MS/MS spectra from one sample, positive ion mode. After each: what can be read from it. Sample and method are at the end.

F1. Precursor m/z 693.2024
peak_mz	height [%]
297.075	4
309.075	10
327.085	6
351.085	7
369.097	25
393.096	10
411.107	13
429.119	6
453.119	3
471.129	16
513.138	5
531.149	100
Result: Likely formula C32H36O17 ([M+H]+, ion C32H37O17+). Estimated probability 0.99. Elutes at 5.4 min.
Peak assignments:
- 531.149: C26H27O12+
- 513.138: C26H25O11+
- 471.129: C24H23O10+
- 429.119: C22H21O9+
- 411.107: C22H19O8+
- 393.096: C22H17O7+
- 369.097: C20H17O7+
- 351.085: C20H15O6+
- 327.085: C18H15O6+
- 309.075: C18H13O5+

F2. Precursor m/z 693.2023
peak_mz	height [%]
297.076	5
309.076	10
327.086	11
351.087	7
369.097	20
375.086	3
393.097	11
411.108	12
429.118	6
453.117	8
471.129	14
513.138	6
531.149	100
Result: Likely formula C32H36O17 ([M+H]+, ion C32H37O17+). Estimated probability 0.99. Elutes at 5.5 min.
Peak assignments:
- 531.149: C26H27O12+
- 513.138: C26H25O11+
- 471.129: C24H23O10+
- 453.117: C24H21O9+
- 429.118: C22H21O9+
- 411.108: C22H19O8+
- 393.097: C22H17O7+
- 369.097: C20H17O7+
- 351.087: C20H15O6+
- 327.086: C18H15O6+
- 309.076: C18H13O5+
- 297.076: C17H13O5+

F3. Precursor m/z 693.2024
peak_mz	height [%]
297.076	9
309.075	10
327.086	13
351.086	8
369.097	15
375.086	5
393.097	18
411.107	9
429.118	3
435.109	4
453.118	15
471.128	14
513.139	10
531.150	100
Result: Likely formula C32H36O17 ([M+H]+, ion C32H37O17+). Estimated probability 0.98. Elutes at 5.5 min.
Peak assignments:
- 531.150: C26H27O12+
- 513.139: C26H25O11+
- 471.128: C24H23O10+
- 453.118: C24H21O9+
- 435.109: C24H19O8+
- 411.107: C22H19O8+
- 393.097: C22H17O7+
- 375.086: C22H15O6+
- 369.097: C20H17O7+
- 351.086: C20H15O6+
- 327.086: C18H15O6+
- 309.075: C18H13O5+
- 297.076: C17H13O5+

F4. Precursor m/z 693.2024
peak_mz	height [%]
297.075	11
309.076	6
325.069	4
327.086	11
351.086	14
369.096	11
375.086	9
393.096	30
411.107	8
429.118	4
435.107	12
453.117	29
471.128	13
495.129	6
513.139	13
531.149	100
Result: Likely formula C32H36O17 ([M+H]+, ion C32H37O17+). Estimated probability 0.97. Elutes at 5.5 min.
Peak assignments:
- 531.149: C26H27O12+
- 513.139: C26H25O11+
- 495.129: C26H23O10+
- 471.128: C24H23O10+
- 453.117: C24H21O9+
- 435.107: C24H19O8+
- 411.107: C22H19O8+
- 393.096: C22H17O7+
- 375.086: C22H15O6+
- 369.096: C20H17O7+
- 351.086: C20H15O6+
- 327.086: C18H15O6+
- 309.076: C18H13O5+
- 297.075: C17H13O5+

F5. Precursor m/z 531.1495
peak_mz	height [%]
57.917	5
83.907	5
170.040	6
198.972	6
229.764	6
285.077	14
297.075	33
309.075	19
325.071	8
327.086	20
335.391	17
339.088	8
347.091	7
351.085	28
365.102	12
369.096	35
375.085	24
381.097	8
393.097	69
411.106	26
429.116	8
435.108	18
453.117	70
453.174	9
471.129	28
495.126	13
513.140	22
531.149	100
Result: Likely formula C26H26O12 ([M+H]+, ion C26H27O12+). Estimated probability 0.99. Elutes at 5.5 min.
Peak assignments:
- 531.149: C26H27O12+ (precursor)
- 513.140: C26H25O11+ (loss of H2O)
- 471.129: C24H23O10+ (loss of C2H4O2)
- 453.117: C24H21O9+ (loss of C2H6O3)
- 435.108: C24H19O8+ (loss of C2H8O4)
- 411.106: C22H19O8+
- 393.097: C22H17O7+
- 381.097: C21H17O7+
- 369.096: C20H17O7+
- 365.102: C21H17O6+
- 351.085: C20H15O6+
- 347.091: C21H15O5+
- 339.088: C19H15O6+
- 327.086: C18H15O6+
- 325.071: C18H13O6+
- 309.075: C18H13O5+
- 297.075: C17H13O5+
- 285.077: C16H13O5+
- 198.972: C3H3O10+

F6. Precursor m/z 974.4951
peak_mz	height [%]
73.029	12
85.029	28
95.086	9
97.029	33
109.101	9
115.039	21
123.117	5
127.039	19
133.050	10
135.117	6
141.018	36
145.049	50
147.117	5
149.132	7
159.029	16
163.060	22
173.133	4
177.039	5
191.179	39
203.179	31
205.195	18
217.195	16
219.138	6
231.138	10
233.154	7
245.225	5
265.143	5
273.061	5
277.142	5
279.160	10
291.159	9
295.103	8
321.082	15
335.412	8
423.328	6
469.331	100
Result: Likely formula C47H72O20 ([M+NH4]+, ion C47H76NO20+). Estimated probability 0.99. Elutes at 5.5 min.
Peak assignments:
- 469.331: C30H45O4+
- 423.328: C29H43O2+
- 321.082: C12H17O10+
- 295.103: C11H19O9+
- 291.159: C17H23O4+
- 279.160: C16H23O4+
- 273.061: C11H13O8+
- 265.143: C15H21O4+
- 245.225: C18H29+
- 233.154: C15H21O2+
- 231.138: C15H19O2+
- 219.138: C14H19O2+
- 217.195: C16H25+
- 205.195: C15H25+
- 203.179: C15H23+
- 191.179: C14H23+
- 177.039: C6H9O6+
- 173.133: C13H17+
- 163.060: C6H11O5+
- 159.029: C6H7O5+
- 149.132: C11H17+
- 147.117: C11H15+
- 145.049: C6H9O4+
- 141.018: C6H5O4+
- 135.117: C10H15+
- 133.050: C5H9O4+
- 127.039: C6H7O3+
- 123.117: C9H15+
- 115.039: C5H7O3+
- 109.101: C8H13+
- 97.029: C5H5O2+
- 95.086: C7H11+
- 85.029: C4H5O2+
- 73.029: C3H5O2+

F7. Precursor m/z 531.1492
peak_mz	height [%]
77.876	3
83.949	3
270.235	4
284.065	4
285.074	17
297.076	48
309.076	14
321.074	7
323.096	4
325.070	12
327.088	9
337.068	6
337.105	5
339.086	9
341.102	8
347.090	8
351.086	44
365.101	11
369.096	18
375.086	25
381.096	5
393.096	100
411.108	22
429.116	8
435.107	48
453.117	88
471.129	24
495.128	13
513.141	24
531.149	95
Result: Likely formula C26H26O12 ([M+H]+, ion C26H27O12+). Estimated probability 0.99. Elutes at 5.5 min.
Peak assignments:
- 531.149: C26H27O12+ (precursor)
- 513.141: C26H25O11+ (loss of H2O)
- 495.128: C26H23O10+ (loss of 2 H2O)
- 471.129: C24H23O10+ (loss of C2H4O2)
- 453.117: C24H21O9+ (loss of C2H6O3)
- 435.107: C24H19O8+ (loss of C2H8O4)
- 429.116: C22H21O9+
- 411.108: C22H19O8+
- 393.096: C22H17O7+
- 381.096: C21H17O7+
- 369.096: C20H17O7+
- 365.101: C21H17O6+
- 351.086: C20H15O6+
- 347.090: C21H15O5+
- 341.102: C19H17O6+
- 339.086: C19H15O6+
- 327.088: C18H15O6+
- 325.070: C18H13O6+
- 309.076: C18H13O5+
- 297.076: C17H13O5+

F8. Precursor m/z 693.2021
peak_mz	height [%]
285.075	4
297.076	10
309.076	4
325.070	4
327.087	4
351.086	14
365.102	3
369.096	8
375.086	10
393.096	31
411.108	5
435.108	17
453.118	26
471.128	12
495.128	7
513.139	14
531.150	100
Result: Likely formula C32H36O17 ([M+H]+, ion C32H37O17+). Estimated probability 0.96. Elutes at 5.5 min.
Peak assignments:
- 531.150: C26H27O12+
- 513.139: C26H25O11+
- 495.128: C26H23O10+
- 471.128: C24H23O10+
- 453.118: C24H21O9+
- 435.108: C24H19O8+
- 411.108: C22H19O8+
- 393.096: C22H17O7+
- 375.086: C22H15O6+
- 369.096: C20H17O7+
- 351.086: C20H15O6+
- 297.076: C17H13O5+

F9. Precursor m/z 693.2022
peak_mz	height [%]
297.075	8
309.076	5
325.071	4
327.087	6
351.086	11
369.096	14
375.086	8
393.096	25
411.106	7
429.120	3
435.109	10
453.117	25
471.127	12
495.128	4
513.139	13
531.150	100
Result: Likely formula C32H36O17 ([M+H]+, ion C32H37O17+). Estimated probability 0.97. Elutes at 5.5 min.
Peak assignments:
- 531.150: C26H27O12+
- 513.139: C26H25O11+
- 495.128: C26H23O10+
- 471.127: C24H23O10+
- 453.117: C24H21O9+
- 435.109: C24H19O8+
- 411.106: C22H19O8+
- 393.096: C22H17O7+
- 375.086: C22H15O6+
- 369.096: C20H17O7+
- 351.086: C20H15O6+
- 327.087: C18H15O6+
- 325.071: C18H13O6+
- 309.076: C18H13O5+
- 297.075: C17H13O5+

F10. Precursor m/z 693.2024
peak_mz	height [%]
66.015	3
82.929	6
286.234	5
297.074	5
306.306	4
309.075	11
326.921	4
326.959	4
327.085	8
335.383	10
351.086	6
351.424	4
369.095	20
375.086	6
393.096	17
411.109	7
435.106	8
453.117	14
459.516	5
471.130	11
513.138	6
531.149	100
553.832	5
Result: Likely formula C32H36O17 ([M+H]+, ion C32H37O17+). Estimated probability 0.97. Elutes at 5.5 min.
Peak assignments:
- 531.149: C26H27O12+
- 513.138: C26H25O11+
- 471.130: C24H23O10+
- 453.117: C24H21O9+
- 435.106: C24H19O8+
- 411.109: C22H19O8+
- 393.096: C22H17O7+
- 375.086: C22H15O6+
- 351.086: C20H15O6+
- 309.075: C18H13O5+

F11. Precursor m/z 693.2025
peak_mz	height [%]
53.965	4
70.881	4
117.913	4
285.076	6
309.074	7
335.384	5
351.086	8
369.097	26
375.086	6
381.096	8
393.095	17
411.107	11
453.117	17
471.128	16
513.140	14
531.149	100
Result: Likely formula C32H36O17 ([M+H]+, ion C32H37O17+). Estimated probability 0.97. Elutes at 5.5 min.
Peak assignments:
- 531.149: C26H27O12+
- 513.140: C26H25O11+
- 471.128: C24H23O10+
- 453.117: C24H21O9+
- 411.107: C22H19O8+
- 393.095: C22H17O7+
- 381.096: C21H17O7+
- 375.086: C22H15O6+
- 369.097: C20H17O7+
- 351.086: C20H15O6+
- 309.074: C18H13O5+
- 285.076: C16H13O5+

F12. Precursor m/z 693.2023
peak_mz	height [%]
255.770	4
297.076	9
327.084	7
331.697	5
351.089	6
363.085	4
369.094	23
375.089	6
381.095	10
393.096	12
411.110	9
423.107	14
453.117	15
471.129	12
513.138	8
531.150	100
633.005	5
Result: Likely formula C32H36O17 ([M+H]+, ion C32H37O17+). Estimated probability 0.96. Elutes at 5.5 min.
Peak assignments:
- 531.150: C26H27O12+
- 513.138: C26H25O11+
- 471.129: C24H23O10+
- 453.117: C24H21O9+
- 423.107: C23H19O8+
- 411.110: C22H19O8+
- 393.096: C22H17O7+
- 381.095: C21H17O7+
- 363.085: C21H15O6+
- 297.076: C17H13O5+

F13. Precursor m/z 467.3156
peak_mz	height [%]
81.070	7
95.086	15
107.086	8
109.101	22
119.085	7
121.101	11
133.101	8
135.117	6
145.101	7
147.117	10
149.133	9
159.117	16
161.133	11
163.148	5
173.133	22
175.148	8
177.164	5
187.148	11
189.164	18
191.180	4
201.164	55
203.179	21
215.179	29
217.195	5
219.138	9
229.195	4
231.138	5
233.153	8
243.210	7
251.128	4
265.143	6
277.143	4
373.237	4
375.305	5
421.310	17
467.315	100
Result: Composition C30H43O4+; not identified further. Estimated probability 1.00. Elutes at 5.6 min.
Peak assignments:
- 467.315: C30H43O4+ (precursor)
- 421.310: C29H41O2+ (loss of CH2O2)
- 375.305: C28H39+ (loss of C2H4O4)
- 373.237: C23H33O4+ (loss of C7H10)
- 277.143: C16H21O4+
- 265.143: C15H21O4+
- 251.128: C14H19O4+
- 243.210: C18H27+
- 233.153: C15H21O2+
- 231.138: C15H19O2+
- 229.195: C17H25+
- 219.138: C14H19O2+
- 217.195: C16H25+
- 215.179: C16H23+
- 203.179: C15H23+
- 201.164: C15H21+
- 191.180: C14H23+
- 189.164: C14H21+
- 187.148: C14H19+
- 177.164: C13H21+
- 175.148: C13H19+
- 173.133: C13H17+
- 163.148: C12H19+
- 161.133: C12H17+
- 159.117: C12H15+
- 149.133: C11H17+
- 147.117: C11H15+
- 145.101: C11H13+
- 135.117: C10H15+
- 133.101: C10H13+
- 121.101: C9H13+
- 119.085: C9H11+
- 109.101: C8H13+
- 107.086: C8H11+
- 95.086: C7H11+
- 81.070: C6H9+

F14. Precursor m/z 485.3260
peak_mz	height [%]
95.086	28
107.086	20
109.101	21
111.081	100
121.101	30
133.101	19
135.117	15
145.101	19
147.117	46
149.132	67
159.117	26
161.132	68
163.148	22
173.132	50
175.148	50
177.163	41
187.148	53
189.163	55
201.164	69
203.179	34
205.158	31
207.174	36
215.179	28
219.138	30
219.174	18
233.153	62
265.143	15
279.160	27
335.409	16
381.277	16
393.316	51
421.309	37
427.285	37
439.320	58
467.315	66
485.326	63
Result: Composition C30H45O5+; not identified further. Estimated probability 1.00. Elutes at 5.6 min.
Peak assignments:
- 485.326: C30H45O5+ (precursor)
- 467.315: C30H43O4+ (loss of H2O)
- 439.320: C29H43O3+ (loss of CH2O2)
- 427.285: C27H39O4+ (loss of C3H6O)
- 421.309: C29H41O2+ (loss of CH2O2 + H2O)
- 393.316: C28H41O+ (loss of C2H4O4)
- 381.277: C26H37O2+
- 279.160: C16H23O4+
- 265.143: C15H21O4+
- 233.153: C15H21O2+
- 219.174: C15H23O+
- 219.138: C14H19O2+
- 215.179: C16H23+
- 207.174: C14H23O+
- 205.158: C14H21O+
- 203.179: C15H23+
- 201.164: C15H21+
- 189.163: C14H21+
- 187.148: C14H19+
- 177.163: C13H21+
- 175.148: C13H19+
- 173.132: C13H17+
- 163.148: C12H19+
- 161.132: C12H17+
- 159.117: C12H15+
- 149.132: C11H17+
- 147.117: C11H15+
- 145.101: C11H13+
- 135.117: C10H15+
- 133.101: C10H13+
- 121.101: C9H13+
- 111.081: C7H11O+
- 109.101: C8H13+
- 107.086: C8H11+
- 95.086: C7H11+

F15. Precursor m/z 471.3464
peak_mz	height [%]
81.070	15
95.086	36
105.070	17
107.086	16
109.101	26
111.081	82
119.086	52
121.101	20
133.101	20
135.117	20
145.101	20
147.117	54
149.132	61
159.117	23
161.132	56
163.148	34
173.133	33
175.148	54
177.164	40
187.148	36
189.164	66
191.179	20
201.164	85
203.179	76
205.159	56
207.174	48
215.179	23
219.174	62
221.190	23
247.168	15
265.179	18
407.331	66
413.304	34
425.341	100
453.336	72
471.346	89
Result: Composition C30H47O4+; not identified further. Estimated probability 1.00. Elutes at 5.6 min.
Peak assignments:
- 471.346: C30H47O4+ (precursor)
- 453.336: C30H45O3+ (loss of H2O)
- 425.341: C29H45O2+ (loss of CH2O2)
- 413.304: C27H41O3+ (loss of C3H6O)
- 407.331: C29H43O+ (loss of CH2O2 + H2O)
- 265.179: C16H25O3+
- 221.190: C15H25O+
- 219.174: C15H23O+
- 215.179: C16H23+
- 207.174: C14H23O+
- 205.159: C14H21O+
- 203.179: C15H23+
- 201.164: C15H21+
- 191.179: C14H23+
- 189.164: C14H21+
- 187.148: C14H19+
- 177.164: C13H21+
- 175.148: C13H19+
- 173.133: C13H17+
- 163.148: C12H19+
- 161.132: C12H17+
- 159.117: C12H15+
- 149.132: C11H17+
- 147.117: C11H15+
- 145.101: C11H13+
- 135.117: C10H15+
- 133.101: C10H13+
- 121.101: C9H13+
- 119.086: C9H11+
- 111.081: C7H11O+
- 109.101: C8H13+
- 107.086: C8H11+
- 105.070: C8H9+
- 95.086: C7H11+
- 81.070: C6H9+

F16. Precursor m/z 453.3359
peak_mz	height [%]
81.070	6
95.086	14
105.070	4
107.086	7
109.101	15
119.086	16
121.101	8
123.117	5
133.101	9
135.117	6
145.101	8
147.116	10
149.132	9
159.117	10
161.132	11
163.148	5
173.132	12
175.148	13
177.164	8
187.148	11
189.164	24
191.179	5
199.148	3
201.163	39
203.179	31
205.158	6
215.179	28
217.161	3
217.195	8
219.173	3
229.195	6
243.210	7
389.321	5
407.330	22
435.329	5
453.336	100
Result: Composition C30H45O3+; not identified further. Estimated probability 1.00. Elutes at 5.6 min.
Peak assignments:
- 453.336: C30H45O3+ (precursor)
- 407.330: C29H43O+ (loss of CH2O2)
- 389.321: C29H41+ (loss of CH2O2 + H2O)
- 243.210: C18H27+
- 229.195: C17H25+
- 217.195: C16H25+
- 215.179: C16H23+
- 205.158: C14H21O+
- 203.179: C15H23+
- 201.163: C15H21+
- 199.148: C15H19+
- 191.179: C14H23+
- 189.164: C14H21+
- 187.148: C14H19+
- 177.164: C13H21+
- 175.148: C13H19+
- 173.132: C13H17+
- 163.148: C12H19+
- 161.132: C12H17+
- 159.117: C12H15+
- 149.132: C11H17+
- 147.116: C11H15+
- 145.101: C11H13+
- 135.117: C10H15+
- 133.101: C10H13+
- 123.117: C9H15+
- 121.101: C9H13+
- 119.086: C9H11+
- 109.101: C8H13+
- 107.086: C8H11+
- 105.070: C8H9+
- 95.086: C7H11+
- 81.070: C6H9+

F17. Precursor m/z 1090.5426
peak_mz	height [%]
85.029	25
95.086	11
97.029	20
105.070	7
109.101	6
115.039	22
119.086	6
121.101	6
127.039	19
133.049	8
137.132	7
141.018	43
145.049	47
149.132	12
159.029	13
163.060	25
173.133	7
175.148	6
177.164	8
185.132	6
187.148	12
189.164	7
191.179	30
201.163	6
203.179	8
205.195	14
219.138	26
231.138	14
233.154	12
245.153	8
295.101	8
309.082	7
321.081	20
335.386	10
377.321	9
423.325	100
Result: Likely formula C52H80O23 ([M+NH4]+, ion C52H84NO23+). Estimated probability 1.00. Elutes at 5.6 min.
Peak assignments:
- 423.325: C29H43O2+
- 377.321: C28H41+
- 321.081: C12H17O10+
- 309.082: C11H17O10+
- 295.101: C11H19O9+
- 245.153: C16H21O2+
- 233.154: C15H21O2+
- 231.138: C15H19O2+
- 219.138: C14H19O2+
- 205.195: C15H25+
- 203.179: C15H23+
- 191.179: C14H23+
- 189.164: C14H21+
- 187.148: C14H19+
- 185.132: C14H17+
- 177.164: C13H21+
- 175.148: C13H19+
- 173.133: C13H17+
- 163.060: C6H11O5+
- 159.029: C6H7O5+
- 149.132: C11H17+
- 145.049: C6H9O4+
- 141.018: C6H5O4+
- 137.132: C10H17+
- 133.049: C5H9O4+
- 127.039: C6H7O3+
- 121.101: C9H13+
- 119.086: C9H11+
- 115.039: C5H7O3+
- 109.101: C8H13+
- 105.070: C8H9+
- 97.029: C5H5O2+
- 95.086: C7H11+
- 85.029: C4H5O2+

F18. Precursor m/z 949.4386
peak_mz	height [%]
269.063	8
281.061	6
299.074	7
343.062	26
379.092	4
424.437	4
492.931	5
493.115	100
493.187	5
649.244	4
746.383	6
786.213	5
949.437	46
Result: Likely formula C46H70O19 ([M+Na]+, ion C46H70NaO19+). This ion alone may not settle the call. Estimated probability 0.92. Elutes at 5.7 min.
Peak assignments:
- 949.437: C46H70NaO19+ (precursor)
- 343.062: C21H11O5+
- 299.074: C11H16NaO8+
- 269.063: C10H14NaO7+

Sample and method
Organism or sample type: Beta vulgaris
Instrument: Orbitrap Fusion
Setting: botanical garden, adult live plants
Material: stem
Study: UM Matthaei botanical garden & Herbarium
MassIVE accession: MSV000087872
